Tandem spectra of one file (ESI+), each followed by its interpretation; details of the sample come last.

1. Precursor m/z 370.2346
370.2341:100[precursor] 110.0717:35[C5H8N3+] 324.2283:24[C17H30N3O3+ (CH2O2 lost)] 156.0770:17[C6H10N3O2+] 95.0610:5[C5H7N2+] 112.0873:4[C5H10N3+] 86.0971:2 116.0710:2 326.2443:2 120.0810:2 83.0610:2[C4H7N2+] 84.0813:1 282.1811:1 93.0454:1[C5H5N2+]
Result: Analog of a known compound (CCCCCCCCCCCC(=O)NC(Cc1c[nH]cn1)C(=O)O); mass difference +31.9898, +O2. Likely C18H31N3O5, observed as [M+H]+. The scaffold is a hypothesis. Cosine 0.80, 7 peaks. Observed at 3.8 min.

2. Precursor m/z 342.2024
212.0919:100[C10H14NO4+] 86.0971:59[C5H12N+] 229.1548:55[C11H21N2O3+] 325.1757:53[C16H25N2O5+ (NH3 lost)] 116.0710:49[C5H10NO2+] 184.0970:48[C9H14NO3+] 211.1079:33[C10H15N2O3+] 138.0914:26[C8H12NO+] 183.1128:22[C9H15N2O2+] 114.0553:19[C5H8NO2+] 199.1079:19[C9H15N2O3+] 227.1756:16[C12H23N2O2+] 199.1801:15[C11H23N2O+] 84.0816:11[C5H10N+] 86.0606:9[C4H8NO+] 110.0719:7[C5H8N3+] 129.1023:7[C6H13N2O+] 166.0868:6[C9H12NO2+]
Result: C16H28N3O5+; most likely C16H27N3O5 as [M+H]+. No structure assigned. (p = 0.92). Observed at 3.8 min.

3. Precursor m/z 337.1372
337.1376:100[precursor] 237.1210:37[C10H18N2NaO3+] 240.0845:36[C9H15NNaO5+ (C5H7NO lost)] 138.0528:24[C5H9NNaO2+] 86.0971:13[C5H12N+] 140.0682:9[C5H11NNaO2+] 84.0813:8[C5H10N+] 116.0712:5[C5H10NO2+] 147.1132:5[C6H15N2O2+] 141.0158:4[C4H6NaO4+] 110.0714:4 291.1703:4 186.1279:4[C13H16N+] 120.0813:4[C8H10N+] 129.1023:3[C6H13N2O+] 130.0866:3[C6H12NO2+] 91.9227:3 143.1184:3[C7H15N2O+]
Result: C14H22N2NaO6+; most likely C14H22N2O6 as [M+Na]+. No structure assigned. Class: Carboxylic acids and derivatives. (p = 0.97). Observed at 3.6 min.
Ranked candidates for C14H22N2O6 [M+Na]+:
  CC(C)C(NC(=O)CCC(=O)O)C(=O)N1CCCC1C(=O)O (in silico), p=19%
  none of these, p=81%

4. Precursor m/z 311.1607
311.1623:100[precursor] 124.0761:71[C7H10NO+] 152.0709:48[C8H10NO2+] 170.0815:41[C8H12NO3+] 198.0765:32[C9H12NO4+] 86.0971:21[C5H12N+] 180.0658:17[C9H10NO3+] 120.0811:14[C8H10N+] 116.0712:11[C5H10NO2+] 184.0973:11[C9H14NO3+] 212.0923:9[C10H14NO4+ (C5H9NO lost)] 265.1555:9[C14H21N2O3+ (CH2O2 lost)] 84.0815:8[C5H10N+] 81.0342:8[C5H5O+] 283.1650:4[C14H23N2O4+ (CO lost)] 130.0866:4[C6H12NO2+] 138.0921:4[C8H12NO+] 168.1378:3[C10H18NO+]
Result: Composition C15H23N2O5+; not identified further. (p = 0.91). Observed at 3.7 min.

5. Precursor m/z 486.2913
215.1394:100[C10H19N2O3+] 86.0971:41[C5H12N+] 302.1713:23[C13H24N3O5+] 185.0926:18[C8H13N2O3+] 185.1285:15[C9H17N2O2+] 157.0972:14[C7H13N2O2+] 116.0711:12[C5H10NO2+] 284.1611:10[C13H22N3O4+] 157.1333:8[C8H17N2O+] 169.1339:4[C9H17N2O+] 167.0819:4 468.2810:4 486.2904:3[precursor] 272.1613:3 167.1180:3
Result: C22H40N5O7+; most likely C22H39N5O7 as [M+H]+. No structure assigned. Class: Polypeptides. (p = 0.97). Observed at 3.5 min.
Ranked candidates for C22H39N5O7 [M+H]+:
  CC(C)CC(N)C(=O)NC(C)C(=O)NC(CO)C(=O)N1CCCC1C(=O)NC(C(=O)O)C(C)C (in silico), p=9%
  CC(C)CC(NC(=O)C(C)N)C(=O)NC(CO)C(=O)N1CCCC1C(=O)NC(C(=O)O)C(C)C (in silico), p=3%
  none of these, p=88%

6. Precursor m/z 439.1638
130.0655:100[C9H8N+] 227.0819:36 255.0767:32 290.1137:32[C14H16N3O4+] 262.1187:29[C13H16N3O3+] 175.0869:19[C10H11N2O+] 334.1226:17[C16H20N3O3S+] 157.0762:16[C10H9N2+] 273.0871:14 158.0601:13[C10H8NO+] 272.1030:8[C14H14N3O3+] 185.0714:8 159.0921:8[C10H11N2+] 132.0447:7[C8H6NO+] 124.0396:7[C6H6NO2+] 104.0533:6[C4H10NS+] 203.0815:5[C11H11N2O2+] 150.0583:5[C5H12NO2S+]
Result: C19H27N4O6S+; most likely C19H26N4O6S as [M+H]+. No structure assigned. (p = 0.91). Observed at 3.7 min.
Ranked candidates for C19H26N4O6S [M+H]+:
  CSCCC(NC(=O)C(CC1(O)C=Nc2ccccc21)NC(=O)C(N)CO)C(=O)O (in silico), p=12%
  none of these, p=88%

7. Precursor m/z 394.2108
166.0614:100[C7H8N3O2+] 110.0718:36[C5H8N3+] 279.1454:29[C13H19N4O3+] 251.1507:16[C12H19N4O2+] 86.0971:14[C5H12N+] 261.1349:13[C13H17N4O2+] 376.1985:9[C18H26N5O4+ (H2O lost)] 138.0663:9[C6H8N3O+] 394.2125:8[precursor] 116.0710:8[C5H10NO2+] 223.1557:4[C11H19N4O+] 233.1398:4 229.1554:4 120.0813:3
Result: C18H28N5O5+; most likely C18H27N5O5 as [M+H]+. No structure assigned. Class: Carboxylic acids and derivatives. (p = 0.99). Observed at 3.7 min.
Ranked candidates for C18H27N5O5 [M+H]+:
  CC(C)CC(NC(=O)C(Cc1cnc[nH]1)NC=O)C(=O)N1CCCC1C(=O)O (in silico), p=7%
  CCC(C)C(NC=O)C(=O)NC(Cc1cnc[nH]1)C(=O)N1CCCC1C(=O)O (in silico), p=3%
  none of these, p=90%

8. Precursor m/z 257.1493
98.0606:100[C5H8NO+] 126.0553:57[C6H8NO2+] 211.1443:49[C11H19N2O2+ (CH2O2 lost)] 154.1229:25[C9H16NO+] 182.1180:16[C10H16NO2+ (C2H5NO2 lost)] 86.0972:4[C5H12N+]
Result: C12H21N2O4+; most likely C12H20N2O4 as [M+H]+. No structure assigned. (p = 0.89). Observed at 3.7 min.
Ranked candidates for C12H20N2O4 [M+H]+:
  CCC(C)C(NC(=O)CN1CCCC1=O)C(=O)O, p=16%
  CCC(C)C(NC(=O)C1CCCN1C=O)C(=O)O (in silico), p=12%
  none of these, p=72%

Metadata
Organism: Mus musculus
Acquired on: Q Exactive
Health: healthy
Extract: methanol-water (4:1)
Time: day 75
Material: feces
Treatment: iron-deficient diet
Method: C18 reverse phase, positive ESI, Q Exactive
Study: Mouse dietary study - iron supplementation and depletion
